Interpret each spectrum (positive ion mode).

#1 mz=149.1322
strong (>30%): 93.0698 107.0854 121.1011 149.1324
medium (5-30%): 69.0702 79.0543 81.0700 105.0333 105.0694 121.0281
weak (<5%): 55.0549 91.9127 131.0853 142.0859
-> Ion formula C11H17+; adduct and structure open. tR 6.3 min.
Assigned peaks: 55.0549: C4H7+ (C7H10 lost); 69.0702: C5H9+ (C6H8 lost); 79.0543: C6H7+ (C5H10 lost); 81.0700: C6H9+ (C5H8 lost); 93.0698: C7H9+ (C4H8 lost); 105.0694: C8H9+ (C3H8 lost); 107.0854: C8H11+ (C3H6 lost); 121.1011: C9H13+ (C2H4 lost); 149.1324: C11H17+ precursor

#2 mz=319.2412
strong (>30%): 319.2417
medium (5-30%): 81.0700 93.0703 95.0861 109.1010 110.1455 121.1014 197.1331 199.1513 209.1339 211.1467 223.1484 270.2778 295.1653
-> Ion formula C24H31+; adduct and structure open. tR 5.8 min.
Assigned peaks: 81.0700: C6H9+; 93.0703: C7H9+; 95.0861: C7H11+; 109.1010: C8H13+; 121.1014: C9H13+; 197.1331: C15H17+; 223.1484: C17H19+ (C7H12 lost); 319.2417: C24H31+ precursor

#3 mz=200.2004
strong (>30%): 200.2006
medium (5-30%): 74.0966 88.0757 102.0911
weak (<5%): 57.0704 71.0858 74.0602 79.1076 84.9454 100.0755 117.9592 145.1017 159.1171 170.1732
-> C12H26NO+; most likely C12H25NO as [M+H]+. No structure assigned. tR 6.0 min.
Ranked candidates for C12H25NO [M+H]+: 9% N,N-diethyloctanamide, CCCCCCCC(=O)N(CC)CC; 7% Dodecanamide, CCCCCCCCCCCC(N)=O; 84% none of these
Assigned peaks: 57.0704: C4H9+; 71.0858: C5H11+; 74.0602: C3H8NO+; 74.0966: C4H12N+; 88.0757: C4H10NO+; 100.0755: C5H10NO+; 102.0911: C5H12NO+ (C7H14 lost); 200.2006: C12H26NO+ precursor

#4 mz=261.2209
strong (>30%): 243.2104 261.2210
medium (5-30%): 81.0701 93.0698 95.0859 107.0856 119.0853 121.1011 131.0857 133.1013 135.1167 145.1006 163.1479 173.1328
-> Ion formula C18H29O+; adduct and structure open. tR 5.6 min.
Assigned peaks: 81.0701: C6H9+; 93.0698: C7H9+; 95.0859: C7H11+; 107.0856: C8H11+; 119.0853: C9H11+; 121.1011: C9H13+; 131.0857: C10H11+; 133.1013: C10H13+; 135.1167: C10H15+; 145.1006: C11H13+; 163.1479: C12H19+ (C6H10O lost); 173.1328: C13H17+ (C5H12O lost); 243.2104: C18H27+ (H2O lost); 261.2210: C18H29O+ precursor

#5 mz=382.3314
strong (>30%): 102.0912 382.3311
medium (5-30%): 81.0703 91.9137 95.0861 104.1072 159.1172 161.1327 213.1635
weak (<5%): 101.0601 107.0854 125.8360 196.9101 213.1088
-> Ion formula C23H44NO3+; adduct and structure open. tR 5.6 min.
Assigned peaks: 81.0703: C6H9+; 95.0861: C7H11+; 101.0601: C5H9O2+; 102.0912: C5H12NO+; 104.1072: C5H14NO+; 107.0854: C8H11+; 159.1172: C12H15+; 161.1327: C12H17+; 382.3311: C23H44NO3+ precursor

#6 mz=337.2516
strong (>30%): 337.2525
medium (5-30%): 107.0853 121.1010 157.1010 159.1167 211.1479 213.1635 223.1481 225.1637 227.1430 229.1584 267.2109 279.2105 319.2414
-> Ion formula C24H33O+; adduct and structure open. tR 5.8 min.
Assigned peaks: 107.0853: C8H11+; 121.1010: C9H13+; 157.1010: C12H13+; 159.1167: C12H15+; 211.1479: C16H19+; 213.1635: C16H21+; 223.1481: C17H19+; 225.1637: C17H21+; 227.1430: C16H19O+; 229.1584: C16H21O+; 267.2109: C20H27+ (C4H6O lost); 279.2105: C21H27+ (C3H6O lost); 319.2414: C24H31+ (H2O lost); 337.2525: C24H33O+ precursor

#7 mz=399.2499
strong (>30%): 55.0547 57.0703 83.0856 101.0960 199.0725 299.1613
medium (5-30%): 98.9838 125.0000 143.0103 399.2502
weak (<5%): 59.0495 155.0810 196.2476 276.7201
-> Tri(butoxyethyl)phosphate, CCCCOCCOP(=O)(OCCOCCCC)OCCOCCCC; C18H39O7P, [M+H]+. No standard was run. tR 6.5 min.
Ranked candidates for C18H39O7P [M+H]+: 97% Tri(butoxyethyl)phosphate, CCCCOCCOP(=O)(OCCOCCCC)OCCOCCCC; 3% none of these
Assigned peaks: 55.0547: C4H7+; 57.0703: C4H9+ (piece *CCCC); 59.0495: C3H7O+; 83.0856: C6H11+; 98.9838: H4O4P+; 101.0960: C6H13O+ (piece *CCOCCCC); 125.0000: C2H6O4P+; 143.0103: C2H8O5P+; 199.0725: C6H16O5P+; 299.1613: C12H28O6P+ (piece *OP(=O)(OCCOCCCC)OCCOCCCC); 399.2502: C18H40O7P+ precursor

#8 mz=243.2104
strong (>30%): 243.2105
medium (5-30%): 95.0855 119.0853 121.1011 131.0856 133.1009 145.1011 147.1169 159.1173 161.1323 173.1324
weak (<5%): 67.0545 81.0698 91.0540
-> Ion formula C18H27+; adduct and structure open. tR 6.2 min.
Ranked candidates for C18H28O [M+H-H2O]+: 4% CCC=CCC=CCC=CC=CC(O)CC=CCC (in silico); 3% CCC=CCC=CC=CC(O)CC=CCC=CCC (in silico); 3% CCC=CCC=CCC=CCC=CC=CC(O)CC (in silico); 90% none of these
Assigned peaks: 67.0545: C5H7+; 81.0698: C6H9+; 91.0540: C7H7+; 95.0855: C7H11+; 119.0853: C9H11+; 121.1011: C9H13+; 131.0856: C10H11+; 133.1009: C10H13+; 145.1011: C11H13+ (C7H14 lost); 147.1169: C11H15+ (C7H12 lost); 159.1173: C12H15+ (C6H12 lost); 161.1323: C12H17+ (C6H10 lost); 173.1324: C13H17+ (C5H10 lost); 243.2105: C18H27+ precursor

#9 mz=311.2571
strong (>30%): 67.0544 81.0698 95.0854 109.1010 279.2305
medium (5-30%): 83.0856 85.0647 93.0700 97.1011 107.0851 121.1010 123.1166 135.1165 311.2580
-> Ion formula C19H35O3+; adduct and structure open. tR 6.2 min.
Assigned peaks: 67.0544: C5H7+; 81.0698: C6H9+; 83.0856: C6H11+; 85.0647: C5H9O+; 93.0700: C7H9+; 95.0854: C7H11+; 97.1011: C7H13+; 107.0851: C8H11+; 109.1010: C8H13+; 121.1010: C9H13+; 123.1166: C9H15+; 135.1165: C10H15+; 279.2305: C18H31O2+ (CH4O lost); 311.2580: C19H35O3+ precursor

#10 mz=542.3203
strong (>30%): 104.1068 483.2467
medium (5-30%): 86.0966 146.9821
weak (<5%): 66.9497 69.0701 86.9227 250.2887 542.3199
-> C26H50NNaO7P+; most likely C26H50NO7P as [M+Na]+. No structure assigned. tR 6.0 min.
Assigned peaks: 69.0701: C5H9+; 86.0966: C5H12N+; 104.1068: C5H14NO+; 146.9821: C2H5NaO4P+; 483.2467: C23H41NaO7P+ (C3H9N lost); 542.3199: C26H50NNaO7P+ precursor

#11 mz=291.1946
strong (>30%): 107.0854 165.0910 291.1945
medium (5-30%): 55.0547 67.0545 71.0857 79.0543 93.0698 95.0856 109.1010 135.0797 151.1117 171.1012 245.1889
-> Ion formula C18H27O3+; adduct and structure open. tR 6.2 min.
Assigned peaks: 55.0547: C4H7+; 67.0545: C5H7+; 71.0857: C5H11+; 79.0543: C6H7+; 93.0698: C7H9+; 95.0856: C7H11+; 107.0854: C8H11+; 109.1010: C8H13+; 135.0797: C9H11O+; 151.1117: C10H15O+; 165.0910: C10H13O2+; 171.1012: C9H15O3+; 245.1889: C17H25O+ (CH2O2 lost); 291.1945: C18H27O3+ precursor

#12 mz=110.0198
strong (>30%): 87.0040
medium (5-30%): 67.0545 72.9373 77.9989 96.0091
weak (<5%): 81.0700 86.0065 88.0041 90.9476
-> No annotation. tR 5.8 min.

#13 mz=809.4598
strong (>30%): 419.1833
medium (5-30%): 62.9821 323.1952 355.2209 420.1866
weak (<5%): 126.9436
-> Not annotated. tR 5.4 min.

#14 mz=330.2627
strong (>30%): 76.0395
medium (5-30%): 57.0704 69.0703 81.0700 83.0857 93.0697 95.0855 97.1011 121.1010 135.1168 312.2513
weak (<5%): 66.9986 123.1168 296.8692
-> Neutral formula C18H35NO4 ([M+H]+); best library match 3-hydroxyhexadecanoyl glycine, SMILES CCCCCCCCCCCCCC(O)CC(=O)NCC(=O)O. Chain, branch and double-bond positions are not determined. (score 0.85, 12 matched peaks). tR 6.5 min.
Assigned peaks: 57.0704: C4H9+; 69.0703: C5H9+; 76.0395: C2H6NO2+; 81.0700: C6H9+; 83.0857: C6H11+; 93.0697: C7H9+; 95.0855: C7H11+; 97.1011: C7H13+; 121.1010: C9H13+; 123.1168: C9H15+; 135.1168: C10H15+; 312.2513: C18H34NO3+ (H2O lost)

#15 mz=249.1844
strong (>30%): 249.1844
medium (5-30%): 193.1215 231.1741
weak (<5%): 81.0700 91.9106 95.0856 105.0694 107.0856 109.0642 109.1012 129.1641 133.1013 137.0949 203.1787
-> C16H25O2+; most likely C16H24O2 as [M+H]+. No structure assigned. tR 6.3 min.
Ranked candidates for C16H24O2 [M+H]+: 7% CCC1CCC2=C(CCC3(C)C(=O)CCCC23)O1; 3% CC1=C2CC3CC(CO)C(C)C2(CC1=O)C3(C)C; 3% CC(=O)C1=C(C)C(=O)CC2C(C)(C)CCCC12C; 3% 2,4-bis(3,3-dimethylbutan-2-ylidene)cyclobutane-1,3-dione, CC(=c1c(=O)c(=C(C)C(C)(C)C)c1=O)C(C)(C)C; 84% none of these
Assigned peaks: 81.0700: C6H9+; 95.0856: C7H11+; 105.0694: C8H9+; 107.0856: C8H11+; 109.0642: C7H9O+; 109.1012: C8H13+; 129.1641: C9H21+; 133.1013: C10H13+; 193.1215: C12H17O2+ (C4H8 lost); 203.1787: C15H23+ (CH2O2 lost); 231.1741: C16H23O+ (H2O lost); 249.1844: C16H25O2+ precursor

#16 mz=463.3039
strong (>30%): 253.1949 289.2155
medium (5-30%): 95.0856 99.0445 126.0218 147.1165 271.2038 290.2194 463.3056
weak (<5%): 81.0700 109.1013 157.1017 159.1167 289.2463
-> C27H43O6+; most likely C27H42O6 as [M+H]+. No structure assigned. Class: Steroids and steroid derivatives. tR 5.6 min.
Assigned peaks: 95.0856: C7H11+; 99.0445: C5H7O2+; 147.1165: C11H15+; 253.1949: C19H25+; 289.2155: C19H29O2+; 463.3056: C27H43O6+ precursor

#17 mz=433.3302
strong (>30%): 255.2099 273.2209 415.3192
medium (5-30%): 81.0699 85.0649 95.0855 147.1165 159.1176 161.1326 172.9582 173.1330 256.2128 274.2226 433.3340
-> Ion formula C27H45O4+; adduct and structure open. tR 5.7 min.
Assigned peaks: 81.0699: C6H9+; 85.0649: C5H9O+; 95.0855: C7H11+; 147.1165: C11H15+; 159.1176: C12H15+; 161.1326: C12H17+; 173.1330: C13H17+; 255.2099: C19H27+; 273.2209: C19H29O+; 415.3192: C27H43O3+ (H2O lost); 433.3340: C27H45O4+ precursor

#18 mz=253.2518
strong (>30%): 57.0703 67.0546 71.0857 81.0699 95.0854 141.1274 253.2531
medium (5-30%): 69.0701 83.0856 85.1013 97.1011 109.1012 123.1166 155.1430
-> Ion formula C17H33O+; adduct and structure open. tR 6.0 min.
Assigned peaks: 57.0703: C4H9+; 67.0546: C5H7+; 69.0701: C5H9+; 71.0857: C5H11+; 81.0699: C6H9+; 83.0856: C6H11+; 85.1013: C6H13+; 95.0854: C7H11+; 97.1011: C7H13+; 109.1012: C8H13+; 123.1166: C9H15+; 141.1274: C9H17O+; 155.1430: C10H19O+ (C7H14 lost); 253.2531: C17H33O+ precursor

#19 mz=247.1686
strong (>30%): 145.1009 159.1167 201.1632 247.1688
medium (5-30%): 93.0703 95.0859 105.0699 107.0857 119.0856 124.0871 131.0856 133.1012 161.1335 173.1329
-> Ion formula C16H23O2+; adduct and structure open. tR 5.8 min.
Assigned peaks: 93.0703: C7H9+; 95.0859: C7H11+; 105.0699: C8H9+; 107.0857: C8H11+; 119.0856: C9H11+; 131.0856: C10H11+; 133.1012: C10H13+; 145.1009: C11H13+; 159.1167: C12H15+ (C4H8O2 lost); 173.1329: C13H17+ (C3H6O2 lost); 201.1632: C15H21+ (CH2O2 lost); 247.1688: C16H23O2+ precursor

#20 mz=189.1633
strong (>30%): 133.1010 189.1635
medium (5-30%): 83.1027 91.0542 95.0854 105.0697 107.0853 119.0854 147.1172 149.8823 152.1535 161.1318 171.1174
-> Ion formula C14H21+; adduct and structure open. tR 5.5 min.
Ranked candidates for C14H22O [M+H-H2O]+: 5% C=CC=CC=CC=CC(O)CCCCC (in silico); 95% none of these
Assigned peaks: 91.0542: C7H7+ (C7H14 lost); 95.0854: C7H11+ (C7H10 lost); 105.0697: C8H9+ (C6H12 lost); 107.0853: C8H11+ (C6H10 lost); 119.0854: C9H11+ (C5H10 lost); 133.1010: C10H13+ (C4H8 lost); 147.1172: C11H15+ (C3H6 lost); 161.1318: C12H17+ (C2H4 lost); 189.1635: C14H21+ precursor

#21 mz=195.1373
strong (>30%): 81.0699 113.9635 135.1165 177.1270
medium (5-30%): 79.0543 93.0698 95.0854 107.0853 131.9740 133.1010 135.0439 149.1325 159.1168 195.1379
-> C12H19O2+; most likely C12H18O2 as [M+H]+. No structure assigned. Class: Lactones. tR 5.7 min.
Assigned peaks: 79.0543: C6H7+; 81.0699: C6H9+; 93.0698: C7H9+; 95.0854: C7H11+; 107.0853: C8H11+ (C4H8O2 lost); 133.1010: C10H13+ (C2H6O2 lost); 135.1165: C10H15+ (C2H4O2 lost); 149.1325: C11H17+ (CH2O2 lost); 159.1168: C12H15+ (2 H2O lost); 177.1270: C12H17O+ (H2O lost); 195.1379: C12H19O2+ precursor

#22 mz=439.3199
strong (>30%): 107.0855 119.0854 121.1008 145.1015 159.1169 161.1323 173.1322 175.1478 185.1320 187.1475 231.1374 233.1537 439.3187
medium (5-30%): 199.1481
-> Ion formula C29H43O3+; adduct and structure open. tR 6.1 min.
Assigned peaks: 107.0855: C8H11+; 119.0854: C9H11+; 121.1008: C9H13+; 145.1015: C11H13+; 159.1169: C12H15+; 161.1323: C12H17+; 173.1322: C13H17+; 175.1478: C13H19+; 185.1320: C14H17+; 187.1475: C14H19+; 199.1481: C15H19+; 231.1374: C15H19O2+; 233.1537: C15H21O2+; 439.3187: C29H43O3+ precursor

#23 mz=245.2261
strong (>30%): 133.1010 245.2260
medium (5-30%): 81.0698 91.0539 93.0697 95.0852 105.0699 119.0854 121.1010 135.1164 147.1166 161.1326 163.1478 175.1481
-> Ion formula C18H29+; adduct and structure open. tR 6.0 min.
Assigned peaks: 81.0698: C6H9+; 91.0539: C7H7+; 93.0697: C7H9+; 95.0852: C7H11+; 105.0699: C8H9+; 119.0854: C9H11+; 121.1010: C9H13+; 133.1010: C10H13+; 135.1164: C10H15+; 147.1166: C11H15+ (C7H14 lost); 161.1326: C12H17+ (C6H12 lost); 163.1478: C12H19+ (C6H10 lost); 175.1481: C13H19+ (C5H10 lost); 245.2260: C18H29+ precursor

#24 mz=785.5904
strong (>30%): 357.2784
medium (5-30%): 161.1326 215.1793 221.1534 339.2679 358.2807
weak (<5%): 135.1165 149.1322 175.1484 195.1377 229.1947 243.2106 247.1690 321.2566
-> Ion formula C48H81O8+; adduct and structure open. Class: Steroids and steroid derivatives. tR 5.8 min.
Ranked candidates for C24H40O4 [2M+H]+: 30% Deoxycholic acid, CC(CCC(=O)O)C1CCC2C3CCC4CC(O)CCC4(C)C3CC(O)C12C; 13% ChenoDeoxyCholic acid, CC(CCC(=O)O)C1CCC2C3C(O)CC4CC(O)CCC4(C)C3CCC12C; 5% Hyodeoxycholic acid, CC(CCC(=O)O)C1CCC2C3CC(O)C4CC(O)CCC4(C)C3CCC12C; 4% CC(CCC(=O)O)C1CCC2C3CCC4CC(O)CCC4(C)C3C(O)CC12C; 3% 1beta,3alpha-Dihydroxy-5beta-cholan-24-oic Acid, CC(CCC(=O)O)C1CCC2C3CCC4CC(O)CC(O)C4(C)C3CCC12C; 45% none of these
Assigned peaks: 135.1165: C10H15+; 149.1322: C11H17+; 161.1326: C12H17+; 175.1484: C13H19+; 195.1377: C12H19O2+; 215.1793: C16H23+; 221.1534: C14H21O2+; 243.2106: C18H27+; 247.1690: C16H23O2+; 321.2566: C24H33+; 339.2679: C24H35O+; 357.2784: C24H37O2+

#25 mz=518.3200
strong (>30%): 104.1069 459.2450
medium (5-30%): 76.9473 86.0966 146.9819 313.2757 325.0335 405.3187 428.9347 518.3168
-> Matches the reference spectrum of LPC 16:0: C24H50NO7P, ion [M+Na]+. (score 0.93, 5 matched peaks). tR 6.3 min.
Assigned peaks: 86.0966: C5H12N+; 104.1069: C5H14NO+; 146.9819: C2H5NaO4P+; 518.3168: C24H50NNaO7P+ precursor

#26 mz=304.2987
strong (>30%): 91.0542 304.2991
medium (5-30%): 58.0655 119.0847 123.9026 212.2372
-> [M]+ of C21H38N: Benzododecinium, CCCCCCCCCCCC[N+](C)(C)Cc1ccccc1, or an isomer much like it. tR 6.3 min.
Ranked candidates for C21H38N [M]+: 96% Benzododecinium, CCCCCCCCCCCC[N+](C)(C)Cc1ccccc1; 4% none of these
Assigned peaks: 58.0655: C3H8N+; 91.0542: C7H7+; 119.0847: C9H11+; 212.2372: C14H30N+ (C7H8 lost); 304.2991: C21H38N+ precursor

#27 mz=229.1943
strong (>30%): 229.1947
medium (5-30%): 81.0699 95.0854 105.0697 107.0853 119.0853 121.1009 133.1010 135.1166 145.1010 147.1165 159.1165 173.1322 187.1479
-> Ion formula C17H25+; adduct and structure open. tR 5.7 min.
Assigned peaks: 81.0699: C6H9+; 95.0854: C7H11+; 105.0697: C8H9+; 107.0853: C8H11+; 119.0853: C9H11+; 121.1009: C9H13+; 133.1010: C10H13+ (C7H12 lost); 135.1166: C10H15+ (C7H10 lost); 145.1010: C11H13+ (C6H12 lost); 147.1165: C11H15+ (C6H10 lost); 159.1165: C12H15+ (C5H10 lost); 173.1322: C13H17+ (C4H8 lost); 187.1479: C14H19+ (C3H6 lost); 229.1947: C17H25+ precursor

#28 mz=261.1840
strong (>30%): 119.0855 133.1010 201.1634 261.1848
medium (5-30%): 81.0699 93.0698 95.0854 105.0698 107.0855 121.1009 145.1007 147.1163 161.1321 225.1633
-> Ion formula C17H25O2+; adduct and structure open. tR 5.7 min.
Assigned peaks: 81.0699: C6H9+; 93.0698: C7H9+; 95.0854: C7H11+; 105.0698: C8H9+; 107.0855: C8H11+; 119.0855: C9H11+; 121.1009: C9H13+; 133.1010: C10H13+; 145.1007: C11H13+; 147.1163: C11H15+; 161.1321: C12H17+; 201.1634: C15H21+ (C2H4O2 lost); 225.1633: C17H21+ (2 H2O lost); 261.1848: C17H25O2+ precursor

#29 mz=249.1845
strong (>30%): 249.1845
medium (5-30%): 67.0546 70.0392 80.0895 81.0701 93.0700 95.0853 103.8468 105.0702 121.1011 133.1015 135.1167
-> Ion formula C16H25O2+; adduct and structure open. tR 5.5 min.
Assigned peaks: 67.0546: C5H7+; 81.0701: C6H9+; 93.0700: C7H9+; 95.0853: C7H11+; 105.0702: C8H9+; 121.1011: C9H13+; 133.1015: C10H13+; 135.1167: C10H15+; 249.1845: C16H25O2+ precursor

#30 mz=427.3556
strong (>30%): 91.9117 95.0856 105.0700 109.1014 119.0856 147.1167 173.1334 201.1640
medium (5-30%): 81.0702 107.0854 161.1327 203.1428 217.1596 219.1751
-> Ion formula C29H47O2+; adduct and structure open. tR 6.5 min.
Assigned peaks: 81.0702: C6H9+; 95.0856: C7H11+; 105.0700: C8H9+; 107.0854: C8H11+; 109.1014: C8H13+; 119.0856: C9H11+; 147.1167: C11H15+; 161.1327: C12H17+; 201.1640: C15H21+; 203.1428: C14H19O+; 219.1751: C15H23O+

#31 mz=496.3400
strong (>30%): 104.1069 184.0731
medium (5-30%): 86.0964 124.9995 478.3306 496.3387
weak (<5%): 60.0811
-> lysophosphatidylcholine; LPC 16:0; C24H50NO7P; [M+H]+. The spectrum gives chain length, not branching or attachment site. tR 6.3 min.
Assigned peaks: 60.0811: C3H10N+; 86.0964: C5H12N+; 104.1069: C5H14NO+; 124.9995: C2H6O4P+; 184.0731: C5H15NO4P+; 478.3306: C24H49NO6P+ (H2O lost); 496.3387: C24H51NO7P+ precursor

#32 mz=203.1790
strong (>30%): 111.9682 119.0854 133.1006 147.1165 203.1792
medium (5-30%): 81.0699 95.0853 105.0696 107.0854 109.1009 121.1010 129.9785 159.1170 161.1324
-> Ion formula C15H23+; adduct and structure open. tR 6.4 min.
Assigned peaks: 81.0699: C6H9+; 95.0853: C7H11+; 105.0696: C8H9+ (C7H14 lost); 107.0854: C8H11+ (C7H12 lost); 109.1009: C8H13+ (C7H10 lost); 119.0854: C9H11+ (C6H12 lost); 121.1010: C9H13+ (C6H10 lost); 133.1006: C10H13+ (C5H10 lost); 147.1165: C11H15+ (C4H8 lost); 159.1170: C12H15+ (C3H8 lost); 161.1324: C12H17+ (C3H6 lost); 203.1792: C15H23+ precursor

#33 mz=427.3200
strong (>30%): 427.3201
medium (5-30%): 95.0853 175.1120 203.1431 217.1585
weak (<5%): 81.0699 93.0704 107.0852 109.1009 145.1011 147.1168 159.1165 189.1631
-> Ion formula C28H43O3+; adduct and structure open. tR 6.3 min.
Assigned peaks: 81.0699: C6H9+; 93.0704: C7H9+; 95.0853: C7H11+; 107.0852: C8H11+; 109.1009: C8H13+; 145.1011: C11H13+; 147.1168: C11H15+; 159.1165: C12H15+; 175.1120: C12H15O+; 189.1631: C14H21+; 203.1431: C14H19O+; 217.1585: C15H21O+; 427.3201: C28H43O3+ precursor

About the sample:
Species: Mus musculus
Instrument: Q Exactive
Preparation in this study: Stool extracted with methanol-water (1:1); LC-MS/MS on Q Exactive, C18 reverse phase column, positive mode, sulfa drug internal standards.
Sample metadata: latitude and longitude as deposited: 42.06 N, 87.67 W; strain: C57BL/6N; extract: methanol-water (1:1); time: necropsy; material: stool; method: C18 reverse phase, positive mode, Q Exactive; sleep: sleep deprivation; treatment: MV
Title: ONR Primary - Stool
Accession: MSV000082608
